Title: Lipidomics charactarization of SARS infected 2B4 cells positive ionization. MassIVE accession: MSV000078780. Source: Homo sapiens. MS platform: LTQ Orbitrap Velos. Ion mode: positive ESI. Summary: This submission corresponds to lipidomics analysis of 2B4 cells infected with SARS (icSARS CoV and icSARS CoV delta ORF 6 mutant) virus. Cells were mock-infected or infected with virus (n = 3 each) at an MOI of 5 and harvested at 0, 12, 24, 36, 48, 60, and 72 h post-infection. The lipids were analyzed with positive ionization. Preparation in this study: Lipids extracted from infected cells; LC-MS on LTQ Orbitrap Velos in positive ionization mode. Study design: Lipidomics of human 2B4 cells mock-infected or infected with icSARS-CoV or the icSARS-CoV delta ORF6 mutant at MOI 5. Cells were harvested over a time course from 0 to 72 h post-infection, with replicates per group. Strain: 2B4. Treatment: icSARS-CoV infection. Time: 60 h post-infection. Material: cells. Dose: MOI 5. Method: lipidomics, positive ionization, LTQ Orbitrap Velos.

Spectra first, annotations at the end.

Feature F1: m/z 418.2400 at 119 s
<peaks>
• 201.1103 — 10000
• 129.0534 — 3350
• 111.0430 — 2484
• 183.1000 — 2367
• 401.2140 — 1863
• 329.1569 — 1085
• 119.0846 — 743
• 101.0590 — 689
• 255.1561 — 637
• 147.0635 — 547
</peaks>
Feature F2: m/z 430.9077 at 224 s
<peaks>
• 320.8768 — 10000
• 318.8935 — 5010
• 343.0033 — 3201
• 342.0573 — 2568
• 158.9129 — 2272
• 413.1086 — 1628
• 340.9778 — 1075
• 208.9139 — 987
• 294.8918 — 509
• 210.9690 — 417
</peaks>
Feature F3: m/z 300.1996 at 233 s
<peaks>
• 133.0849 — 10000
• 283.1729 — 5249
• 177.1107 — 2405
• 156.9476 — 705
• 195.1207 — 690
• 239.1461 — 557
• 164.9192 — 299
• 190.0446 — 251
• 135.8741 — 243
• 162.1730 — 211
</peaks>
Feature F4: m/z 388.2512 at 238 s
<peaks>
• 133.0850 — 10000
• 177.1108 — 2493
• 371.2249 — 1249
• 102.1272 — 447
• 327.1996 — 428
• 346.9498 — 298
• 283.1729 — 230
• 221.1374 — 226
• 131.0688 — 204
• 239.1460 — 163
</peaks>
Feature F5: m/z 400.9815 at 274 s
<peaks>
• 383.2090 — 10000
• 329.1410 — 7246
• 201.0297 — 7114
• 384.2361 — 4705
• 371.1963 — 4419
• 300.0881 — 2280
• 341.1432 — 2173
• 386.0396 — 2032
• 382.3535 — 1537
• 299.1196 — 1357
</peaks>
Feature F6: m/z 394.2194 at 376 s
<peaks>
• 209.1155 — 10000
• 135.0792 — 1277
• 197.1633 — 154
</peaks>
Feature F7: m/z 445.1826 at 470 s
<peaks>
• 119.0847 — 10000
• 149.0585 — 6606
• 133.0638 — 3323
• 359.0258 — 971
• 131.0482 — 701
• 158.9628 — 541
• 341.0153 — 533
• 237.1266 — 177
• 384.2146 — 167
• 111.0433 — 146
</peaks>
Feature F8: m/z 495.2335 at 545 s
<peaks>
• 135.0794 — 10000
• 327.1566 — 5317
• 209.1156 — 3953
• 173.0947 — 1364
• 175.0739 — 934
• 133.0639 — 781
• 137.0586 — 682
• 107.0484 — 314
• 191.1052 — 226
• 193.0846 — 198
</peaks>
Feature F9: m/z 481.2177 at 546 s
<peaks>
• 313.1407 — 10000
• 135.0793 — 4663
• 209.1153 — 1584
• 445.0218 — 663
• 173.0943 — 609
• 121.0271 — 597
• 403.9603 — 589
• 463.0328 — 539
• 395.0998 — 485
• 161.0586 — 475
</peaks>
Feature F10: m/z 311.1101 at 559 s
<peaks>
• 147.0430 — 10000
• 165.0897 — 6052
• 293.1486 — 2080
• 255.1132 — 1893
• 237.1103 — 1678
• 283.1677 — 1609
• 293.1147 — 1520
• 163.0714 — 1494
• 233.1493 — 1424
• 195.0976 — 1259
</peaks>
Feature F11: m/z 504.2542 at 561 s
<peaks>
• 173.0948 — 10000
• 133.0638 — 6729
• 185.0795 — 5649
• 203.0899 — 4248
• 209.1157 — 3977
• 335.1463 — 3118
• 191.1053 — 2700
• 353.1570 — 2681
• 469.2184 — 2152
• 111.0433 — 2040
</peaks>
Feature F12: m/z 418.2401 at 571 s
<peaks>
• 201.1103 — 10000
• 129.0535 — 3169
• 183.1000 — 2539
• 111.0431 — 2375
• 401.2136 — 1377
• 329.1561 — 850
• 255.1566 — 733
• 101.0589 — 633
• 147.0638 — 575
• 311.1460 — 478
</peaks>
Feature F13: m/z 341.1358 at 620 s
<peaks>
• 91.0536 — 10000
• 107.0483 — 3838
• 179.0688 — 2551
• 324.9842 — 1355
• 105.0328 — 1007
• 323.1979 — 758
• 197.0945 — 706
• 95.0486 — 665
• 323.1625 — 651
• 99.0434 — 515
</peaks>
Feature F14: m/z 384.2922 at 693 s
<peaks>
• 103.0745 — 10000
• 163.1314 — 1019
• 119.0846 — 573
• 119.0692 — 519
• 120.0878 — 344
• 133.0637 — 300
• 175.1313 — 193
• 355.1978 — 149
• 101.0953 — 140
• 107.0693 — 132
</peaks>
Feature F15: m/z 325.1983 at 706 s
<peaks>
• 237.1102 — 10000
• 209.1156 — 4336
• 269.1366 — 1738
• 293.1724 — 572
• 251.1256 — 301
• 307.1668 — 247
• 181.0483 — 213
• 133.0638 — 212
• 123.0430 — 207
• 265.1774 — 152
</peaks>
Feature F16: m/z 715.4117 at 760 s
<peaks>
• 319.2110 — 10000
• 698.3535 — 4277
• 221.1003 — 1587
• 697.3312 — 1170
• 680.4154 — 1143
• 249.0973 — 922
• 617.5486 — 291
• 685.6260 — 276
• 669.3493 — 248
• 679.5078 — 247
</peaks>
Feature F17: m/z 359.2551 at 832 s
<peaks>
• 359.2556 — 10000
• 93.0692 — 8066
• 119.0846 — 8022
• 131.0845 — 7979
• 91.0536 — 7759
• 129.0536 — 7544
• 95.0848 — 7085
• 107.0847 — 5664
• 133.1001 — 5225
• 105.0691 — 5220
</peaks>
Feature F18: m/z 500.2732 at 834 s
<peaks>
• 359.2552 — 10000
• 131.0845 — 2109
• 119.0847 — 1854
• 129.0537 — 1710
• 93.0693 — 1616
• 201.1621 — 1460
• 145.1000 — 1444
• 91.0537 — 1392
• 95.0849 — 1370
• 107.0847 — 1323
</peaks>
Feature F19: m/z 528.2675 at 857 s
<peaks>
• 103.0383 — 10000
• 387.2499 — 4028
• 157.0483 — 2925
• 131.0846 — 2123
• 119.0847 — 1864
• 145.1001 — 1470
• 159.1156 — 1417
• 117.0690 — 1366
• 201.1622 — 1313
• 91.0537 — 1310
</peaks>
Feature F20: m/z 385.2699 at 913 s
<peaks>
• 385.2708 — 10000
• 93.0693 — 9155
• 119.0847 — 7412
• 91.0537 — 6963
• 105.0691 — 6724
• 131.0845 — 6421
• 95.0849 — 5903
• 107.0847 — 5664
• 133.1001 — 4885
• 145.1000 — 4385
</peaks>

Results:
F1 (418.2400): Composition C20H36NO8+; not identified further.
F2 (430.9077): No confident match or formula.
F3 (300.1996): Hexaethylene glycol, OCCOCCOCCOCCOCCOCCO; C12H26O7, [M+NH4]+. No standard was run. Likely class: Organooxygen compounds.
Structure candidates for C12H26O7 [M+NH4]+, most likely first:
  Hexaethylene glycol, OCCOCCOCCOCCOCCOCCO: 0.98
  not listed: 0.02
F4 (388.2512): Assigned ions: 371.2249 C16H35O9+, 327.1996 C14H31O8+, 177.1108 C8H17O4+, 133.0850 C6H13O3+. Octaethylene glycol, OCCOCCOCCOCCOCCOCCOCCOCCO; C16H34O9, [M+NH4]+. No standard was run. Likely class: Organooxygen compounds. Confidence 0.92.
Structure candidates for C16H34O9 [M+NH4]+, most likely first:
  Octaethylene glycol, OCCOCCOCCOCCOCCOCCOCCOCCO: 0.92
  not listed: 0.08
F5 (400.9815): Unassigned.
F6 (394.2194): Bisphenol A bis(2,3-dihydroxypropyl) ether, CC(C)(c1ccc(OCC(O)CO)cc1)c1ccc(OCC(O)CO)cc1; C21H28O6, [M+NH4]+. No standard was run. Likely class: Benzene and substituted derivatives.
Structure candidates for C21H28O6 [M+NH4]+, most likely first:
  Bisphenol A bis(2,3-dihydroxypropyl) ether, CC(C)(c1ccc(OCC(O)CO)cc1)c1ccc(OCC(O)CO)cc1: 0.97
  not listed: 0.03
F7 (445.1826): C24H29O8+; most likely C24H28O8 as [M+H]+. No structure assigned.
F8 (495.2335): Peaks explained: 327.1566 C20H23O4+, 135.0794 C9H11O+. Composition C29H35O7+; not identified further. Likely class: Benzene and substituted derivatives. Confidence 0.95.
F9 (481.2177): Fragment formulas: 313.1407 C19H21O4+, 209.1153 C12H17O3+, 173.0943 C12H13O+, 161.0586 C10H9O2+, 135.0793 C9H11O+, 121.0271 C7H5O2+. C28H33O7+; most likely C28H32O7 as [M+H]+. No structure assigned. Likely class: Benzene and substituted derivatives. Confidence 0.93.
Structure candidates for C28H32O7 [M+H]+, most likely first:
  CC(C)(c1ccc(OCC(O)CO)cc1)c1ccc(OCC(O)COc2ccc(C=O)cc2)cc1 (in silico): 0.20
  not listed: 0.80
F10 (311.1101): C15H19O7+; most likely C15H18O7 as [M+H]+. No structure assigned.
F11 (504.2542): C27H38NO8+; most likely C27H34O8 as [M+NH4]+. No structure assigned.
Structure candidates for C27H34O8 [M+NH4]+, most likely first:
  CC(C)(c1ccc(OCC(O)COC(=O)CCCCC(=O)O)cc1)c1ccc(OCC2CO2)cc1 (in silico): 0.18
  not listed: 0.82
F12 (418.2401): Composition C20H36NO8+; not identified further.
F13 (341.1358): C20H21O5+; most likely C20H20O5 as [M+H]+. No structure assigned. Confidence 0.98.
F14 (384.2922): C18H42NO7+; most likely C18H38O7 as [M+NH4]+. No structure assigned. Likely class: Organooxygen compounds.
Structure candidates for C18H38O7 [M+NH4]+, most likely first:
  CCCCOCCOCCOCOCOCCOCCOCCCC (in silico): 0.19
  not listed: 0.81
F15 (325.1983): Ion formula probably C18H29O5+.
F16 (715.4117): No annotation.
F17 (359.2551): Composition C23H35O3+; not identified further.
F18 (500.2732): Fragment formulas: 359.2552 C23H35O3+, 131.0845 C10H11+. [M+H]+ of LPE 20:5, C25H42NO7P (rule-based lipid annotation).
F19 (528.2675): Main product ions: 387.2499 C24H35O4+, 157.0483 C7H9O4+, 145.1001 C11H13+, 131.0846 C10H11+, 119.0847 C9H11+, 103.0383 C4H7O3+. C26H43NO8P+; most likely C26H42NO8P as [M+H]+. No structure assigned. Likely class: Glycerophospholipids. Confidence 0.92.
F20 (385.2699): Composition C25H37O3+; not identified further.
